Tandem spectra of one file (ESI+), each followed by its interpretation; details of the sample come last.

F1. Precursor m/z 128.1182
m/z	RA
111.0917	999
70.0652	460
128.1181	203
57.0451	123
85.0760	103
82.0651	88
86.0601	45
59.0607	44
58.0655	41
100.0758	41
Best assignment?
Ion C6H14N3+, likely [M+H]+ of C6H13N3; structure open. Retention 5.4 min.
Structure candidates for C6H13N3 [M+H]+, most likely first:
- 2-(2-methyl-4,5-dihydroimidazol-1-yl)ethanamine, CC1=NCCN1CCN: 0.23
- (2-methyl-1,4,5,6-tetrahydropyrimidin-6-yl)methanamine, CC1=NCCC(CN)N1: 0.06
- 2,6-dimethyl-1,4,5,6-tetrahydropyrimidin-4-amine, CC1=NC(N)CC(C)N1: 0.04
- something else: 0.67
Peak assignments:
- 128.1181: precursor
- 111.0917: C6H11N2+ (loss of NH3)
- 85.0760: C4H9N2+ (loss of C2H5N)
- 82.0651: C5H8N+ (loss of CH6N2)
- 70.0652: C4H8N+ (loss of C2H6N2)
- 59.0607: C2H7N2+ (loss of C4H7N)
- 58.0655: C3H8N+ (loss of C3H6N2)
- 57.0451: C2H5N2+ (loss of C4H9N)

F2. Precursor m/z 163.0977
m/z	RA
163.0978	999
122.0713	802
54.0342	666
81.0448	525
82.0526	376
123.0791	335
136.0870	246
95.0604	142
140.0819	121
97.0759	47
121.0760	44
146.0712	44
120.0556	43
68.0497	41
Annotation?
Composition C8H11N4+; not identified further. Retention 5.2 min.
Peak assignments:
- 163.0978: precursor
- 146.0712: C8H8N3+ (loss of NH3)
- 136.0870: C7H10N3+ (loss of HCN)
- 123.0791: C6H9N3+•
- 122.0713: C6H8N3+ (loss of C2H3N)
- 121.0760: C7H9N2+ (loss of CH2N2)
- 120.0556: C6H6N3+ (loss of C2H5N)
- 97.0759: C5H9N2+ (loss of C3H2N2)
- 95.0604: C5H7N2+ (loss of C3H4N2)
- 81.0448: C4H5N2+ (loss of C4H6N2)
- 68.0497: C4H6N+ (loss of C4H5N3)
- 54.0342: C3H4N+ (loss of C5H7N3)

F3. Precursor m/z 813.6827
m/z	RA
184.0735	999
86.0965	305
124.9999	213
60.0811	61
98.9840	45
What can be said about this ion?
SM 42:2;O2, C47H93N2O6P, [M+H]+; sphingomyelin by its class-specific fragments. Retention 5.3 min.
Peak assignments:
- 184.0735: C5H15NO4P+
- 124.9999: C2H6O4P+
- 98.9840: H4O4P+
- 86.0965: C5H12N+
- 60.0811: C3H10N+

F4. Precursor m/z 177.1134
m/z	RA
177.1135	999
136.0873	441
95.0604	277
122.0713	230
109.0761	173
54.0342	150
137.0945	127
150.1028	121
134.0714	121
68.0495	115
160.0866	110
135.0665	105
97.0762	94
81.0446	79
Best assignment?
Composition C9H13N4+; not identified further. Retention 5.3 min.
Peak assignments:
- 177.1135: precursor
- 160.0866: C9H10N3+ (loss of NH3)
- 150.1028: C8H12N3+ (loss of HCN)
- 137.0945: C7H11N3+•
- 136.0873: C7H10N3+ (loss of C2H3N)
- 135.0665: C6H7N4+ (loss of C3H6)
- 134.0714: C7H8N3+ (loss of C2H5N)
- 122.0713: C6H8N3+ (loss of C3H5N)
- 109.0761: C6H9N2+ (loss of C3H4N2)
- 97.0762: C5H9N2+ (loss of C4H4N2)
- 95.0604: C5H7N2+ (loss of C4H6N2)
- 81.0446: C4H5N2+ (loss of C5H8N2)
- 68.0495: C4H6N+ (loss of C5H7N3)
- 54.0342: C3H4N+ (loss of C6H9N3)

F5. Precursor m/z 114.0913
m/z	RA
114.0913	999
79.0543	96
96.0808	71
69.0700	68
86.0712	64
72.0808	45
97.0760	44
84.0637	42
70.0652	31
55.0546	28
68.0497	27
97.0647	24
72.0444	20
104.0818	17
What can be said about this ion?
Composition C6H12NO+; not identified further. Retention 5.4 min.
Peak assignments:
- 114.0913: precursor
- 97.0647: C6H9O+ (loss of NH3)
- 96.0808: C6H10N+ (loss of H2O)
- 79.0543: C6H7+ (loss of H2O + NH3)
- 72.0808: C4H10N+ (loss of C2H2O)
- 72.0444: C3H6NO+ (loss of C3H6)
- 70.0652: C4H8N+ (loss of C2H4O)
- 69.0700: C5H9+ (loss of CH3NO)
- 68.0497: C4H6N+ (loss of C2H6O)
- 55.0546: C4H7+ (loss of C2H5NO)

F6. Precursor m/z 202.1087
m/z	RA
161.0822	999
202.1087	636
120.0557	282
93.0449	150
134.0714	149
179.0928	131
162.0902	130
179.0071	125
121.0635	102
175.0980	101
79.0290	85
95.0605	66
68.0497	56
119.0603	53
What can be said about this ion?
Composition C10H12N5+; not identified further. Retention 5.4 min.
Peak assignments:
- 202.1087: precursor
- 175.0980: C9H11N4+ (loss of HCN)
- 162.0902: C8H10N4+•
- 161.0822: C8H9N4+ (loss of C2H3N)
- 134.0714: C7H8N3+ (loss of C3H4N2)
- 121.0635: C6H7N3+•
- 120.0557: C6H6N3+ (loss of C4H6N2)
- 119.0603: C7H7N2+ (loss of C3H5N3)
- 95.0605: C5H7N2+ (loss of C5H5N3)
- 93.0449: C5H5N2+ (loss of C5H7N3)
- 79.0290: C4H3N2+ (loss of C6H9N3)
- 68.0497: C4H6N+ (loss of C6H6N4)

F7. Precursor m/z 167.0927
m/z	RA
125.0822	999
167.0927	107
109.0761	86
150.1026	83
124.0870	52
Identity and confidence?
Ion C7H11N4O+, likely [M+H]+ of C7H10N4O; structure open. Likely class: Organonitrogen compounds. Retention 5.3 min.
Structure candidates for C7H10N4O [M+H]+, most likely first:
- CC(=O)Nc1nc(C)nc(C)n1 (in silico): 0.06
- CC(=O)Nc1nnc(C)c(C)n1 (in silico): 0.05
- N-[6-(methylamino)pyrimidin-4-yl]acetamide, CNc1cc(NC(C)=O)ncn1: 0.04
- something else: 0.85
Peak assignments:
- 167.0927: precursor
- 125.0822: C5H9N4+ (loss of C2H2O)
- 124.0870: C6H10N3+ (loss of HNCO)
- 109.0761: C6H9N2+ (loss of CH2N2O)

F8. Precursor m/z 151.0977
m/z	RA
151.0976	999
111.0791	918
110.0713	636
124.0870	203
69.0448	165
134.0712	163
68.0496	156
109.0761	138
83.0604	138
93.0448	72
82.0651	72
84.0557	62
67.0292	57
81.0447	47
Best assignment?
Composition C7H11N4+; not identified further. Retention 5.3 min.
Peak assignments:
- 151.0976: precursor
- 134.0712: C7H8N3+ (loss of NH3)
- 124.0870: C6H10N3+ (loss of HCN)
- 110.0713: C5H8N3+ (loss of C2H3N)
- 109.0761: C6H9N2+ (loss of CH2N2)
- 93.0448: C5H5N2+ (loss of C2H6N2)
- 84.0557: C3H6N3+ (loss of C4H5N)
- 83.0604: C4H7N2+ (loss of C3H4N2)
- 82.0651: C5H8N+ (loss of C2H3N3)
- 81.0447: C4H5N2+ (loss of C3H6N2)
- 69.0448: C3H5N2+ (loss of C4H6N2)
- 68.0496: C4H6N+ (loss of C3H5N3)
- 67.0292: C3H3N2+ (loss of C4H8N2)

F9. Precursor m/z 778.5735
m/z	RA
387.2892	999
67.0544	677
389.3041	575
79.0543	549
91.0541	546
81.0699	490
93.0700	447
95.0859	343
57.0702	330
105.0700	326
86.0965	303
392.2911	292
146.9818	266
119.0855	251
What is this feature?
Composition C45H81NO7P+; not identified further. Retention 5.3 min.
Peak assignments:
- 392.2911: C20H43NO4P+
- 389.3041: C25H41O3+
- 387.2892: C25H39O3+
- 119.0855: C9H11+
- 105.0700: C8H9+
- 95.0859: C7H11+
- 93.0700: C7H9+
- 91.0541: C7H7+
- 86.0965: C5H12N+
- 81.0699: C6H9+
- 79.0543: C6H7+
- 67.0544: C5H7+
- 57.0702: C4H9+

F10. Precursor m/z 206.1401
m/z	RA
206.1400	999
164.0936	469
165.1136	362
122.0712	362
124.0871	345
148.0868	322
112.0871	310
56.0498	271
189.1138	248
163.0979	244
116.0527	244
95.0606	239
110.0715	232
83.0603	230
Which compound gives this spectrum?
Ion formula probably C10H16N5+. Retention 5.3 min.
Peak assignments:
- 206.1400: precursor
- 189.1138: C10H13N4+ (loss of NH3)
- 165.1136: C8H13N4+ (loss of C2H3N)
- 164.0936: C7H10N5+ (loss of C3H6)
- 163.0979: C8H11N4+ (loss of C2H5N)
- 148.0868: C8H10N3+ (loss of C2H6N2)
- 124.0871: C6H10N3+ (loss of C4H6N2)
- 122.0712: C6H8N3+ (loss of C4H8N2)
- 112.0871: C5H10N3+ (loss of C5H6N2)
- 110.0715: C5H8N3+ (loss of C5H8N2)
- 95.0606: C5H7N2+ (loss of C5H9N3)
- 83.0603: C4H7N2+ (loss of C6H9N3)
- 56.0498: C3H6N+ (loss of C7H10N4)

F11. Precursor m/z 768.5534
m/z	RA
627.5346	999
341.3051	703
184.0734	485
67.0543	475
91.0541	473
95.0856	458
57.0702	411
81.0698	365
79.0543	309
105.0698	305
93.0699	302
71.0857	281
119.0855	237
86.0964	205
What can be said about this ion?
Composition C43H79NO8P+; not identified further. Retention 5.4 min.
Peak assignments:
- 627.5346: C41H71O4+ (loss of C2H8NO4P)
- 341.3051: C21H41O3+
- 184.0734: C5H15NO4P+
- 119.0855: C9H11+
- 105.0698: C8H9+
- 95.0856: C7H11+
- 93.0699: C7H9+
- 91.0541: C7H7+
- 86.0964: C5H12N+
- 81.0698: C6H9+
- 79.0543: C6H7+
- 71.0857: C5H11+
- 67.0543: C5H7+
- 57.0702: C4H9+

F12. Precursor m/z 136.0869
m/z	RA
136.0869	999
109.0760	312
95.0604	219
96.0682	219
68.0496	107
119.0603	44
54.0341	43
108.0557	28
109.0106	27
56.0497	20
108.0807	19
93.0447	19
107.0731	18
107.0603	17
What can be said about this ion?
Composition C7H10N3+; not identified further. Retention 5.2 min.
Peak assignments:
- 136.0869: precursor
- 119.0603: C7H7N2+ (loss of NH3)
- 109.0760: C6H9N2+ (loss of HCN)
- 108.0557: C5H6N3+ (loss of C2H4)
- 107.0603: C6H7N2+ (loss of CH3N)
- 95.0604: C5H7N2+ (loss of C2H3N)
- 93.0447: C5H5N2+ (loss of C2H5N)
- 68.0496: C4H6N+ (loss of C3H4N2)
- 56.0497: C3H6N+ (loss of C4H4N2)
- 54.0341: C3H4N+ (loss of C4H6N2)

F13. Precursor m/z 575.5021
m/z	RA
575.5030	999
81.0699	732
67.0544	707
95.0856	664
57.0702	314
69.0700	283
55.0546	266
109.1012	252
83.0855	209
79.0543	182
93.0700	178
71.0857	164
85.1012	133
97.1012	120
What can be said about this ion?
Composition C37H67O4+; not identified further. Likely class: Glycerolipids. Retention 5.4 min.
Peak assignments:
- 575.5030: precursor
- 109.1012: C8H13+
- 97.1012: C7H13+
- 95.0856: C7H11+
- 93.0700: C7H9+
- 85.1012: C6H13+
- 83.0855: C6H11+
- 81.0699: C6H9+
- 79.0543: C6H7+
- 71.0857: C5H11+
- 69.0700: C5H9+
- 67.0544: C5H7+
- 57.0702: C4H9+
- 55.0546: C4H7+

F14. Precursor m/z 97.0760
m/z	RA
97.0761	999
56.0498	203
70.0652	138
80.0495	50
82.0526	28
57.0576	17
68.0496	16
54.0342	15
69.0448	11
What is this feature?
Composition C5H9N2+; not identified further. Retention 5.3 min.
Peak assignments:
- 97.0761: precursor
- 80.0495: C5H6N+ (loss of NH3)
- 70.0652: C4H8N+ (loss of HCN)
- 69.0448: C3H5N2+ (loss of C2H4)
- 68.0496: C4H6N+ (loss of CH3N)
- 56.0498: C3H6N+ (loss of C2H3N)
- 54.0342: C3H4N+ (loss of C2H5N)

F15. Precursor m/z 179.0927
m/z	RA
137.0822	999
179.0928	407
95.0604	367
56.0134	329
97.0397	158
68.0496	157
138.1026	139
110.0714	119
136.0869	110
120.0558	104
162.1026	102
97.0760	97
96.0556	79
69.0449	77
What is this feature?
Composition C8H11N4O+; not identified further. Retention 5.3 min.
Peak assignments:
- 179.0928: precursor
- 137.0822: C6H9N4+ (loss of C2H2O)
- 136.0869: C7H10N3+ (loss of HNCO)
- 120.0558: C6H6N3+ (loss of C2H5NO)
- 110.0714: C5H8N3+ (loss of C3H3NO)
- 97.0760: C5H9N2+ (loss of C3H2N2O)
- 97.0397: C4H5N2O+ (loss of C4H6N2)
- 96.0556: C4H6N3+ (loss of C4H5NO)
- 95.0604: C5H7N2+ (loss of C3H4N2O)
- 69.0449: C3H5N2+ (loss of C5H6N2O)
- 68.0496: C4H6N+ (loss of C4H5N3O)
- 56.0134: C2H2NO+ (loss of C6H9N3)

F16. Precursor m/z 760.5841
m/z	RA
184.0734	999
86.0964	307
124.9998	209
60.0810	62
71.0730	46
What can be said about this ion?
PC 34:1, C42H82NO8P, [M+H]+; phosphatidylcholine by its class-specific fragments. Retention 5.2 min.
Peak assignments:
- 184.0734: C5H15NO4P+
- 124.9998: C2H6O4P+
- 86.0964: C5H12N+
- 60.0810: C3H10N+

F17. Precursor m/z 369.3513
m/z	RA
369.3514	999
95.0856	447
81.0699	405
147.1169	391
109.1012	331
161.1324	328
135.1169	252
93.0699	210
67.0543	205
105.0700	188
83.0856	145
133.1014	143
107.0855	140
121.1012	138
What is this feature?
Composition C27H45+; not identified further. Likely class: Steroids and steroid derivatives. Retention 5.4 min.
Peak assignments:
- 369.3514: precursor
- 161.1324: C12H17+
- 147.1169: C11H15+
- 135.1169: C10H15+
- 133.1014: C10H13+
- 121.1012: C9H13+
- 109.1012: C8H13+
- 107.0855: C8H11+
- 105.0700: C8H9+
- 95.0856: C7H11+
- 93.0699: C7H9+
- 83.0856: C6H11+
- 81.0699: C6H9+
- 67.0543: C5H7+

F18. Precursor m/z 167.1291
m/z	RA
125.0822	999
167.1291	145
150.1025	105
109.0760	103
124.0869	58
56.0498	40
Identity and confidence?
Composition C8H15N4+; not identified further. Retention 5.3 min.
Peak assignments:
- 167.1291: precursor
- 150.1025: C8H12N3+ (loss of NH3)
- 125.0822: C5H9N4+ (loss of C3H6)
- 124.0869: C6H10N3+ (loss of C2H5N)
- 109.0760: C6H9N2+ (loss of C2H6N2)
- 56.0498: C3H6N+ (loss of C5H9N3)

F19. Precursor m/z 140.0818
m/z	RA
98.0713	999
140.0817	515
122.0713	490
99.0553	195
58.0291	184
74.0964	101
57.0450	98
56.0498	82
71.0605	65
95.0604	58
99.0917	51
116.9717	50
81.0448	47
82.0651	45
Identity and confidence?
Composition C6H10N3O+; not identified further. Retention 5.4 min.
Peak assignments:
- 140.0817: precursor
- 122.0713: C6H8N3+ (loss of H2O)
- 99.0553: C4H7N2O+ (loss of C2H3N)
- 98.0713: C4H8N3+ (loss of C2H2O)
- 95.0604: C5H7N2+ (loss of CH3NO)
- 82.0651: C5H8N+ (loss of CH2N2O)
- 81.0448: C4H5N2+ (loss of C2H5NO)
- 71.0605: C3H7N2+ (loss of C3H3NO)
- 58.0291: C2H4NO+ (loss of C4H6N2)
- 57.0450: C2H5N2+ (loss of C4H5NO)
- 56.0498: C3H6N+ (loss of C3H4N2O)

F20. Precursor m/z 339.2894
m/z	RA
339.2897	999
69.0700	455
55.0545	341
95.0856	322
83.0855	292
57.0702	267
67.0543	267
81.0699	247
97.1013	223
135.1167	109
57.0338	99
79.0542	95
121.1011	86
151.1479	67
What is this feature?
Composition C21H39O3+; not identified further. May be an in-source fragment. Retention 5.4 min.
Peak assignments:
- 339.2897: precursor
- 151.1479: C11H19+ (loss of C10H20O3)
- 135.1167: C10H15+
- 121.1011: C9H13+
- 97.1013: C7H13+
- 95.0856: C7H11+
- 83.0855: C6H11+
- 81.0699: C6H9+
- 79.0542: C6H7+
- 69.0700: C5H9+
- 67.0543: C5H7+
- 57.0702: C4H9+
- 57.0338: C3H5O+
- 55.0545: C4H7+

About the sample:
Sample origin: Mus musculus
Acquired on: Q Exactive
Preparation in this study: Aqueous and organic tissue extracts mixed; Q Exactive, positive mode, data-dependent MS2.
Extract: aqueous and organic extracts mixed
Method: Q Exactive, positive mode, ddMS2
Material: oesophagus tissue
Project: Mice GIMap Oesophagus Positive
